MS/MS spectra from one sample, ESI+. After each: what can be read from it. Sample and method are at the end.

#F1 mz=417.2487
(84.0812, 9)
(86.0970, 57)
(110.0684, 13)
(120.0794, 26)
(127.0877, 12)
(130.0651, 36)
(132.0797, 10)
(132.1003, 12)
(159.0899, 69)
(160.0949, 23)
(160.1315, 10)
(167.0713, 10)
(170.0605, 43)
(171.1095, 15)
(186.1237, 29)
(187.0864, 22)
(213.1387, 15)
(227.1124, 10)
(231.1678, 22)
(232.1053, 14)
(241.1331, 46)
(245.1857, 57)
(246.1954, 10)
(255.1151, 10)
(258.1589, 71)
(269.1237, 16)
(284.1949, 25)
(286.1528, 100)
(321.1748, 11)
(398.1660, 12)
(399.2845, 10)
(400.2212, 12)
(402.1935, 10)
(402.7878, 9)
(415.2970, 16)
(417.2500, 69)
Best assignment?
C22H33N4O4+; most likely C22H32N4O4 as [M+H]+. No structure assigned. It comes off at 3.5 min.
Assigned peaks: 84.0812: C5H10N+ | 86.0970: C5H12N+ | 120.0794: C8H10N+ | 130.0651: C9H8N+ | 132.0797: C9H10N+ | 167.0713: C12H9N+• | 170.0605: C11H8NO+ | 186.1237: C8H16N3O2+ | 187.0864: C11H11N2O+ | 213.1387: C14H17N2+ | 227.1124: C9H15N4O3+ | 241.1331: C15H17N2O+ | 245.1857: C12H25N2O3+ | 246.1954: C15H24N3+ | 255.1151: C20H15+ | 258.1589: C15H20N3O+ | 269.1237: C11H17N4O4+ | 284.1949: C14H26N3O3+ | 286.1528: C16H20N3O2+ | 400.2212: C22H30N3O4+ | 417.2500: C22H33N4O4+ (precursor)

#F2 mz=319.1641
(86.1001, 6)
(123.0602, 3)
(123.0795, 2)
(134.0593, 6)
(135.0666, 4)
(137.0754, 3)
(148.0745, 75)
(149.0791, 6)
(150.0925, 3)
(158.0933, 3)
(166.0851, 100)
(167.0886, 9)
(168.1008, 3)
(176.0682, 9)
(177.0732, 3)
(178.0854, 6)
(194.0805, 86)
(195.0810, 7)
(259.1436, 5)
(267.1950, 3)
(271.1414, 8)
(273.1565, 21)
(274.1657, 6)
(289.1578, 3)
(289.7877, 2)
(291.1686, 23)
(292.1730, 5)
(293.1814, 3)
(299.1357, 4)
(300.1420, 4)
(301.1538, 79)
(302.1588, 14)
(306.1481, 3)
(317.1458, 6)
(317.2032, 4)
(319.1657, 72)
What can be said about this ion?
C17H23N2O4+; most likely C17H22N2O4 as [M+H]+. No structure assigned. It comes off at 3.6 min.
Assigned peaks: 134.0593: C8H8NO+ | 148.0745: C9H10NO+ | 166.0851: C9H12NO2+ | 178.0854: C10H12NO2+ | 194.0805: C10H12NO3+ | 259.1436: C15H19N2O2+ | 271.1414: C16H19N2O2+ | 291.1686: C16H23N2O3+ | 301.1538: C17H21N2O3+ | 319.1657: C17H23N2O4+ (precursor)

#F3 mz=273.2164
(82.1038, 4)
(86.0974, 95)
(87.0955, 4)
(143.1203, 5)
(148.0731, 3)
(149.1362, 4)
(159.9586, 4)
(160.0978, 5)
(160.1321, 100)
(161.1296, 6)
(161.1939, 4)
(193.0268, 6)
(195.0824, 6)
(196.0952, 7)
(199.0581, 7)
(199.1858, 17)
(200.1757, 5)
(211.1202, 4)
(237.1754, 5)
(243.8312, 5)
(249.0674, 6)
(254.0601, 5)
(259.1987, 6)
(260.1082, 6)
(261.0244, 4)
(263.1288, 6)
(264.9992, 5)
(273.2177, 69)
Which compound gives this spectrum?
C14H29N2O3+; most likely C14H28N2O3 as [M+H]+. No structure assigned. It comes off at 3.6 min.
Possible structures for C14H28N2O3 [M+H]+ (probability): CC(C)CC(CNC(=O)C(N)CC(C)C)CC(=O)O (7%) | CCOC(=O)C(CC(C)C)NC(=O)C(N)CC(C)C (in silico) (4%) | something else (89%)
Assigned peaks: 86.0974: C5H12N+ | 160.1321: C8H18NO2+ | 273.2177: C14H29N2O3+ (precursor)

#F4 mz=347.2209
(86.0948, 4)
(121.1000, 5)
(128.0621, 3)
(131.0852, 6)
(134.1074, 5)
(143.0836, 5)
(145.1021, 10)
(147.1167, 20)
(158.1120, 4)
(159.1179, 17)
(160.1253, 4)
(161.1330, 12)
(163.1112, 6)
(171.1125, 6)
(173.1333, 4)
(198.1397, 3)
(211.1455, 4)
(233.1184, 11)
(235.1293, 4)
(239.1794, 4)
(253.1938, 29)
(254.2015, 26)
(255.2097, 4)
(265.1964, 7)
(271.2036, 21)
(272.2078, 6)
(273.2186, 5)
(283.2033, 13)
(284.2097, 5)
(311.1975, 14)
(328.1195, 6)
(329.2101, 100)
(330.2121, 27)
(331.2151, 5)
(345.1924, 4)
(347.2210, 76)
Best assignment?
The ion is C21H31O4+. It comes off at 3.7 min.
Assigned peaks: 121.1000: C9H13+ | 131.0852: C10H11+ | 147.1167: C11H15+ | 161.1330: C12H17+ | 163.1112: C11H15O+ | 253.1938: C19H25+ | 254.2015: C19H26+• | 255.2097: C19H27+ | 271.2036: C19H27O+ | 273.2186: C19H29O+ | 283.2033: C20H27O+ | 311.1975: C21H27O2+ | 329.2101: C21H29O3+ | 347.2210: C21H31O4+ (precursor)

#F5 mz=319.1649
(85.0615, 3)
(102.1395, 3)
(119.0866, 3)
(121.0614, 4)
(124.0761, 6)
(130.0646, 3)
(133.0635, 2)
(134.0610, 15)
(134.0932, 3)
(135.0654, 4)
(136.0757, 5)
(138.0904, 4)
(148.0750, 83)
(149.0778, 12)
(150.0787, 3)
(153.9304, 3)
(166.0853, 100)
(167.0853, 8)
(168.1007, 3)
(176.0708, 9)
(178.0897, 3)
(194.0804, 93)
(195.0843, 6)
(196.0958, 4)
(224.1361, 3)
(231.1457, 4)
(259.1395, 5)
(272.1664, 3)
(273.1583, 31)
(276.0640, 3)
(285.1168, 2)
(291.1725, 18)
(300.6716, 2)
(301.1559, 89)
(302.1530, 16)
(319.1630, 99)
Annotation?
C17H23N2O4+; most likely C17H22N2O4 as [M+H]+. No structure assigned. It comes off at 3.8 min.
Assigned peaks: 124.0761: C7H10NO+ | 136.0757: C8H10NO+ | 148.0750: C9H10NO+ | 166.0853: C9H12NO2+ | 167.0853: C13H11+ | 176.0708: C10H10NO2+ | 194.0804: C10H12NO3+ | 196.0958: C10H14NO3+ | 273.1583: C16H21N2O2+ | 301.1559: C17H21N2O3+ | 319.1630: C17H23N2O4+ (precursor)

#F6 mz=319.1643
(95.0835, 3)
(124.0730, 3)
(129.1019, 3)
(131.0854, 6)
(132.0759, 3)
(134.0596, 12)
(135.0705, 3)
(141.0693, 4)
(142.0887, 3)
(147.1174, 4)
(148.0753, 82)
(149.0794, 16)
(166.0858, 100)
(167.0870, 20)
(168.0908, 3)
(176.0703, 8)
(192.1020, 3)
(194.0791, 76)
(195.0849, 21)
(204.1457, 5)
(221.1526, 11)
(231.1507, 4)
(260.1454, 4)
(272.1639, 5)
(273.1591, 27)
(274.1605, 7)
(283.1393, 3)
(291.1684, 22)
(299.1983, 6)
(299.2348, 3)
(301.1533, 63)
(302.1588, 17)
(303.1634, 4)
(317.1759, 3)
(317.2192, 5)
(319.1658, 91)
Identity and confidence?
C17H23N2O4+; most likely C17H22N2O4 as [M+H]+. No structure assigned. It comes off at 3.8 min.
Assigned peaks: 131.0854: C10H11+ | 134.0596: C8H8NO+ | 147.1174: C11H15+ | 148.0753: C9H10NO+ | 166.0858: C9H12NO2+ | 176.0703: C10H10NO2+ | 221.1526: C14H21O2+ | 273.1591: C16H21N2O2+ | 291.1684: C16H23N2O3+ | 301.1533: C17H21N2O3+ | 319.1658: C17H23N2O4+ (precursor)

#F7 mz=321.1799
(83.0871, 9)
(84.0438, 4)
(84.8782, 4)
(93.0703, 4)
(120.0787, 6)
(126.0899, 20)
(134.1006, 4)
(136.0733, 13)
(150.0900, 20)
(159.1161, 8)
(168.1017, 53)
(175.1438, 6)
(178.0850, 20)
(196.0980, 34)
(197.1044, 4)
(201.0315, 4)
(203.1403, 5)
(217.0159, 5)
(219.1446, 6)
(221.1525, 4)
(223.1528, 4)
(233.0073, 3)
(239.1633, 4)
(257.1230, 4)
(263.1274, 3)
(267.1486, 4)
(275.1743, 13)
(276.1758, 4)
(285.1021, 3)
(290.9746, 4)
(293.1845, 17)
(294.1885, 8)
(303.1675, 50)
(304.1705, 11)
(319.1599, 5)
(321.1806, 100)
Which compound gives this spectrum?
C17H25N2O4+; most likely C17H24N2O4 as [M+H]+. No structure assigned. It comes off at 3.8 min.
Assigned peaks: 84.0438: C4H6NO+ | 93.0703: C7H9+ | 126.0899: C7H12NO+ | 150.0900: C9H12NO+ | 159.1161: C12H15+ | 168.1017: C9H14NO2+ | 175.1438: C8H19N2O2+ | 178.0850: C10H12NO2+ | 221.1525: C14H21O2+ | 239.1633: C14H23O3+ | 263.1274: C15H19O4+ | 267.1486: C17H19N2O+ | 275.1743: C16H23N2O2+ | 293.1845: C16H25N2O3+ | 303.1675: C17H23N2O3+ | 321.1806: C17H25N2O4+ (precursor)

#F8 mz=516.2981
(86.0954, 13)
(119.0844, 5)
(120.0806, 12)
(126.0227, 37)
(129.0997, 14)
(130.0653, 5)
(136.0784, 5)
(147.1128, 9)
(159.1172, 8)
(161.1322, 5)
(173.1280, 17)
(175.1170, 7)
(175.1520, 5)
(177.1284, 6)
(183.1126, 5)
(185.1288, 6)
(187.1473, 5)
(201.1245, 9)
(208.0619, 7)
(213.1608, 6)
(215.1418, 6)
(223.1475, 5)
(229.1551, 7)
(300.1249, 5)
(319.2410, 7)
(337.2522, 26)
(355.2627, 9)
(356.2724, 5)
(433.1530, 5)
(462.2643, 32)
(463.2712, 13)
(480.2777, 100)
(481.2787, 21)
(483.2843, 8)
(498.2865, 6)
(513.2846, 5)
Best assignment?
Level 3: C26H45NO7S | [M+H]+ | taurohyocholic acid or isomer | CC(CCC(=O)NCCS(=O)(=O)O)C1CCC2C3C(O)C(O)C4CC(O)CCC4(C)C3CCC12C. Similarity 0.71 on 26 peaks. It comes off at 4.1 min.
Assigned peaks: 126.0227: C2H8NO3S+ | 159.1172: C12H15+ | 161.1322: C12H17+ | 175.1520: C10H23S+ | 187.1473: C14H19+ | 208.0619: C7H14NO4S+ | 223.1475: C17H19+ | 300.1249: C14H22NO4S+ | 319.2410: C24H31+ | 337.2522: C24H33O+ | 355.2627: C24H35O2+ | 462.2643: C26H40NO4S+ | 463.2712: C23H43O7S+ | 480.2777: C26H42NO5S+

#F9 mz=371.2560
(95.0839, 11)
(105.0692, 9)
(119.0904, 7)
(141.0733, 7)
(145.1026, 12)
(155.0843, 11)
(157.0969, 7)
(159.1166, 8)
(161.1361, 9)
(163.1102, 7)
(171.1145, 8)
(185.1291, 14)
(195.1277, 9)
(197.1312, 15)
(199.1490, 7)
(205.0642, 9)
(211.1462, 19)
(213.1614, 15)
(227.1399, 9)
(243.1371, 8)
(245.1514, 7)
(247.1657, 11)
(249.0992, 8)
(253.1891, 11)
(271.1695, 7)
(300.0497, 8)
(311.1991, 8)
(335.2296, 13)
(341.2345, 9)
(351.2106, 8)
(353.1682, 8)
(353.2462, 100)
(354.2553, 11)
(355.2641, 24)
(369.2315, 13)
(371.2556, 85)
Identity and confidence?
The ion is C24H35O3+. Possibly formed in the source. It comes off at 4.3 min.
Assigned peaks: 105.0692: C8H9+ | 155.0843: C12H11+ | 159.1166: C12H15+ | 163.1102: C11H15O+ | 197.1312: C15H17+ | 199.1490: C15H19+ | 211.1462: C16H19+ | 243.1371: C16H19O2+ | 245.1514: C16H21O2+ | 271.1695: C18H23O2+ | 311.1991: C21H27O2+ | 353.2462: C24H33O2+ | 354.2553: C24H34O2+• | 371.2556: C24H35O3+ (precursor)

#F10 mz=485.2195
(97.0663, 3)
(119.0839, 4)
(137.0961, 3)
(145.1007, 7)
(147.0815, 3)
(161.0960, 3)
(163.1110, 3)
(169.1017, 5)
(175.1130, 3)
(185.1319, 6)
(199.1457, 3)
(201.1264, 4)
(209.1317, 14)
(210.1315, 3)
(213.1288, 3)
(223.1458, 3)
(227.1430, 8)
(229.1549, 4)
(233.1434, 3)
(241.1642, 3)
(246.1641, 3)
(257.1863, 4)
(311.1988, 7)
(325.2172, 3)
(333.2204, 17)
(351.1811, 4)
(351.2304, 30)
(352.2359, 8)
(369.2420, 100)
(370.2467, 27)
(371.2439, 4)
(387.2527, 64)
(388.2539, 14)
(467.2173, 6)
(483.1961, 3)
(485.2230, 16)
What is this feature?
The ion is C24H37O8S+. It comes off at 4.4 min.
Assigned peaks: 145.1007: C11H13+ | 169.1017: C13H13+ | 185.1319: C14H17+ | 209.1317: C16H17+ | 227.1430: C16H19O+ | 311.1988: C21H27O2+ | 369.2420: C21H37O3S+ | 387.2527: C24H35O4+ | 485.2230: C24H37O8S+ (precursor)

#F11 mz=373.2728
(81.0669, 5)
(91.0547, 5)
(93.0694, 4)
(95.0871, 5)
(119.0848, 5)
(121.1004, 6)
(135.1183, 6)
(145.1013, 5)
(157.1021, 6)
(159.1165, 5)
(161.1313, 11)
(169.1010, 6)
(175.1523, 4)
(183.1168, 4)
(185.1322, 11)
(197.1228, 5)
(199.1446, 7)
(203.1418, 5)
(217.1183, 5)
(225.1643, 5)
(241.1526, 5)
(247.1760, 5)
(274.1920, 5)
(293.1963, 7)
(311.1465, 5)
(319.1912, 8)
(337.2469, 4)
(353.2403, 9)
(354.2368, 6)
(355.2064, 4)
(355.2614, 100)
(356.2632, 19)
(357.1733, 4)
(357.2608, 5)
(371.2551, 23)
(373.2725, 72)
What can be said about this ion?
The ion is C24H37O3+. It comes off at 4.5 min.
Assigned peaks: 91.0547: C7H7+ | 93.0694: C7H9+ | 119.0848: C9H11+ | 121.1004: C9H13+ | 145.1013: C11H13+ | 159.1165: C12H15+ | 161.1313: C12H17+ | 169.1010: C13H13+ | 183.1168: C14H15+ | 185.1322: C14H17+ | 203.1418: C14H19O+ | 225.1643: C17H21+ | 355.2614: C24H35O2+ | 373.2725: C24H37O3+ (precursor)

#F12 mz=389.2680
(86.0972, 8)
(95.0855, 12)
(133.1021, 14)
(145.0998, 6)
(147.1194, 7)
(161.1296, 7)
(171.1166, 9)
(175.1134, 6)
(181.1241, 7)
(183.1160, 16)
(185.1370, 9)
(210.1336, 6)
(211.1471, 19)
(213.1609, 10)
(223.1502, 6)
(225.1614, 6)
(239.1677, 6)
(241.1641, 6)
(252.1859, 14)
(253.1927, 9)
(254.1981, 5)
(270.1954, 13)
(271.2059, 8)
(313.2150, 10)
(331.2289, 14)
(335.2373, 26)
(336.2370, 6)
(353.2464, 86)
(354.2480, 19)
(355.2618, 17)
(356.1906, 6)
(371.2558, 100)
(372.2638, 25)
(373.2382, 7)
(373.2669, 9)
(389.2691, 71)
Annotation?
The ion is C24H37O4+. It comes off at 4.5 min.
Assigned peaks: 95.0855: C7H11+ | 145.0998: C11H13+ | 171.1166: C13H15+ | 183.1160: C14H15+ | 211.1471: C16H19+ | 225.1614: C17H21+ | 252.1859: C19H24+• | 253.1927: C19H25+ | 270.1954: C19H26O+• | 271.2059: C19H27O+ | 313.2150: C21H29O2+ | 335.2373: C24H31O+ | 353.2464: C24H33O2+ | 371.2558: C24H35O3+ | 372.2638: C24H36O3+• | 373.2382: C23H33O4+ | 389.2691: C24H37O4+ (precursor)

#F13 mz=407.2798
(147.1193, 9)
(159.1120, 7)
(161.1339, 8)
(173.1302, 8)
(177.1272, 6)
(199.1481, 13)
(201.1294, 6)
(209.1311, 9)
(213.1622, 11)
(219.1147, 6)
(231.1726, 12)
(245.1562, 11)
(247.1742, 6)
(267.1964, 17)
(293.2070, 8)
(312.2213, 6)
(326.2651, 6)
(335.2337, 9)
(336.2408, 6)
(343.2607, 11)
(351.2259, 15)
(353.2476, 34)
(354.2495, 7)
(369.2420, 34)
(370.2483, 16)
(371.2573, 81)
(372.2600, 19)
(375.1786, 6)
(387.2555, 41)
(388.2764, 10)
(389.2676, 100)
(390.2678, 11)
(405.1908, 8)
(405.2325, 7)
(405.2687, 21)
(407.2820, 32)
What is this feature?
C24H39O5+; most likely C24H38O5 as [M+H]+. No structure assigned. It comes off at 4.6 min.
Possible structures for C24H38O5 [M+H]+ (probability): 3-alpha-7-beta-12-keto, CC(CCC(=O)O)C1CCC2C3C(O)CC4CC(O)CCC4(C)C3CC(=O)C12C (22%) | CC(CCC(=O)O)C1CCC2C3C(=O)C(O)C4CC(O)CCC4(C)C3CCC12C (9%) | 2beta,3beta-Dihydroxy-6-oxo-5alpha-cholan-24-oic Acid, CC(CCC(=O)O)C1CCC2C3CC(=O)C4CC(O)C(O)CC4(C)C3CCC12C (7%) | 3alpha,12beta-Dihydroxy-11-oxo-5beta-cholan-24-oic Acid, CC(CCC(=O)O)C1CCC2C3CCC4CC(O)CCC4(C)C3C(=O)C(O)C12C (7%) | CC(CCC(=O)O)C1CCC2C(CC=O)C(C3(C)CCC(O)CC3=O)CCC12C (5%) | something else (50%)
Assigned peaks: 177.1272: C12H17O+ | 199.1481: C15H19+ | 209.1311: C16H17+ | 213.1622: C16H21+ | 219.1147: C17H15+ | 231.1726: C16H23O+ | 267.1964: C16H27O3+ | 335.2337: C24H31O+ | 343.2607: C23H35O2+ | 353.2476: C24H33O2+ | 371.2573: C24H35O3+ | 389.2676: C24H37O4+ | 407.2820: C24H39O5+ (precursor)

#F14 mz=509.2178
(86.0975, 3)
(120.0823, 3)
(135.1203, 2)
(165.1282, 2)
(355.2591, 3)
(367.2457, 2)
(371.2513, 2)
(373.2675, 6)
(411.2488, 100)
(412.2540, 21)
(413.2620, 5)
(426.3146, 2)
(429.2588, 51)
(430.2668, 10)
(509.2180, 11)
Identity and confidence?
C24H38NaO8S+; most likely C24H38O8S as [M+Na]+. No structure assigned. It comes off at 4.7 min.
Possible structures for C24H38O8S [M+Na]+ (probability): CC(CCC(=O)O)C1CCC2C3C(O)CC4CC(OS(=O)(=O)O)CCC4(C)C3CC(=O)C12C (in silico) (13%) | CC(CCC(=O)O)C1CCC2C3C(OS(=O)(=O)O)CC4CC(=O)CCC4(C)C3CC(O)C12C (13%) | CC(CCC(=O)O)C1CCC2C3C(=O)CC4CC(O)CCC4(C)C3CC(OS(=O)(=O)O)C12C (in silico) (3%) | something else (71%)
Assigned peaks: 373.2675: C22H38NaO3+ | 411.2488: C24H36NaO4+ | 413.2620: C24H38NaO4+ | 429.2588: C24H38NaO5+ | 509.2180: C24H38NaO8S+ (precursor)

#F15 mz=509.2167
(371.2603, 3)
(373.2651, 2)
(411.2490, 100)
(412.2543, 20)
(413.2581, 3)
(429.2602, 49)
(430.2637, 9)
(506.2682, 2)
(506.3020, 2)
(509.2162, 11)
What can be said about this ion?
C24H38NaO8S+; most likely C24H38O8S as [M+Na]+. No structure assigned. Class: Steroids and steroid derivatives. It comes off at 4.7 min.
Possible structures for C24H38O8S [M+Na]+ (probability): CC(CCC(=O)O)C1CCC2C3C(O)CC4CC(OS(=O)(=O)O)CCC4(C)C3CC(=O)C12C (in silico) (13%) | CC(CCC(=O)O)C1CCC2C3C(OS(=O)(=O)O)CC4CC(=O)CCC4(C)C3CC(O)C12C (13%) | CC(CCC(=O)O)C1CCC2C3C(=O)CC4CC(O)CCC4(C)C3CC(OS(=O)(=O)O)C12C (in silico) (3%) | something else (71%)
Assigned peaks: 411.2490: C24H36NaO4+ | 429.2602: C24H38NaO5+ | 509.2162: C24H38NaO8S+ (precursor)

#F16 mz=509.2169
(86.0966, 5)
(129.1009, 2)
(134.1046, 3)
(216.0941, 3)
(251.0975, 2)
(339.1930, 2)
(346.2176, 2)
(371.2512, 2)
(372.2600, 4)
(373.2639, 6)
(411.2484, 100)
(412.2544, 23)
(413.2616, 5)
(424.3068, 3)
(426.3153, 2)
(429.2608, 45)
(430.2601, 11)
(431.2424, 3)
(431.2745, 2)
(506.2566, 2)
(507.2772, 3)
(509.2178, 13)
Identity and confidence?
C24H38NaO8S+; most likely C24H38O8S as [M+Na]+. No structure assigned. It comes off at 4.7 min.
Possible structures for C24H38O8S [M+Na]+ (probability): CC(CCC(=O)O)C1CCC2C3C(O)CC4CC(OS(=O)(=O)O)CCC4(C)C3CC(=O)C12C (in silico) (13%) | CC(CCC(=O)O)C1CCC2C3C(OS(=O)(=O)O)CC4CC(=O)CCC4(C)C3CC(O)C12C (13%) | CC(CCC(=O)O)C1CCC2C3C(=O)CC4CC(O)CCC4(C)C3CC(OS(=O)(=O)O)C12C (in silico) (3%) | something else (71%)
Assigned peaks: 411.2484: C24H36NaO4+ | 429.2608: C24H38NaO5+ | 509.2178: C24H38NaO8S+ (precursor)

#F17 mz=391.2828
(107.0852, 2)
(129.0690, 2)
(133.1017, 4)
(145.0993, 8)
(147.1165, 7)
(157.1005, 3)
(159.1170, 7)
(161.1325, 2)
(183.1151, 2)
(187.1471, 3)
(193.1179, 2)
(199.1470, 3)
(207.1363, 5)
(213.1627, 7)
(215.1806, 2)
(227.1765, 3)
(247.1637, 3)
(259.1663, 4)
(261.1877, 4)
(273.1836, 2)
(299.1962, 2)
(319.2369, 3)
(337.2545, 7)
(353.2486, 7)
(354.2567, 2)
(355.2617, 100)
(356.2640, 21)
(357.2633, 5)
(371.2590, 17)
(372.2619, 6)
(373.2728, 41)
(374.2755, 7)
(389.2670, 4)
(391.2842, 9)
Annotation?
The ion is C24H39O4+. It comes off at 4.7 min.
Assigned peaks: 133.1017: C10H13+ | 147.1165: C11H15+ | 159.1170: C12H15+ | 207.1363: C13H19O2+ | 213.1627: C16H21+ | 355.2617: C24H35O2+ | 373.2728: C24H37O3+ | 391.2842: C24H39O4+ (precursor)

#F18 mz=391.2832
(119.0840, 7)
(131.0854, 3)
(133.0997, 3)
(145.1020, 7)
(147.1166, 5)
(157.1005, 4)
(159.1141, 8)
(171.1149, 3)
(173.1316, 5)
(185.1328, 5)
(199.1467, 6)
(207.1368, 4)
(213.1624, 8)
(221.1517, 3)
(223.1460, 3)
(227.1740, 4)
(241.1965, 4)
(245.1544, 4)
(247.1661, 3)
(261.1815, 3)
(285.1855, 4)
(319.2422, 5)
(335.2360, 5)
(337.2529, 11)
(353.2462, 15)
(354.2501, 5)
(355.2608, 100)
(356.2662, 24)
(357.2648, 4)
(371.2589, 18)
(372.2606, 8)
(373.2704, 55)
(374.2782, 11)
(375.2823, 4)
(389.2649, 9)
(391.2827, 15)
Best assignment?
The ion is C24H39O4+. It comes off at 4.8 min.
Assigned peaks: 119.0840: C9H11+ | 147.1166: C11H15+ | 157.1005: C12H13+ | 173.1316: C13H17+ | 185.1328: C14H17+ | 199.1467: C15H19+ | 207.1368: C13H19O2+ | 213.1624: C16H21+ | 245.1544: C16H21O2+ | 319.2422: C24H31+ | 337.2529: C24H33O+ | 355.2608: C24H35O2+ | 373.2704: C24H37O3+ | 374.2782: C24H38O3+• | 391.2827: C24H39O4+ (precursor)

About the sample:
Organism or sample type: Mus musculus
Acquired on: maXis
Preparation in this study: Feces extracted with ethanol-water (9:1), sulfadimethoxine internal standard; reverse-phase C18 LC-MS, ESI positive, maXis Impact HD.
Strain: C57Bl/6
Time: 11 months
Antibiotics: none
Extract: ethanol-water (9:1)
Treatment: high-fat diet
Genotype: wild type
Health: NASH, obesity, HCC
Material: feces
Method: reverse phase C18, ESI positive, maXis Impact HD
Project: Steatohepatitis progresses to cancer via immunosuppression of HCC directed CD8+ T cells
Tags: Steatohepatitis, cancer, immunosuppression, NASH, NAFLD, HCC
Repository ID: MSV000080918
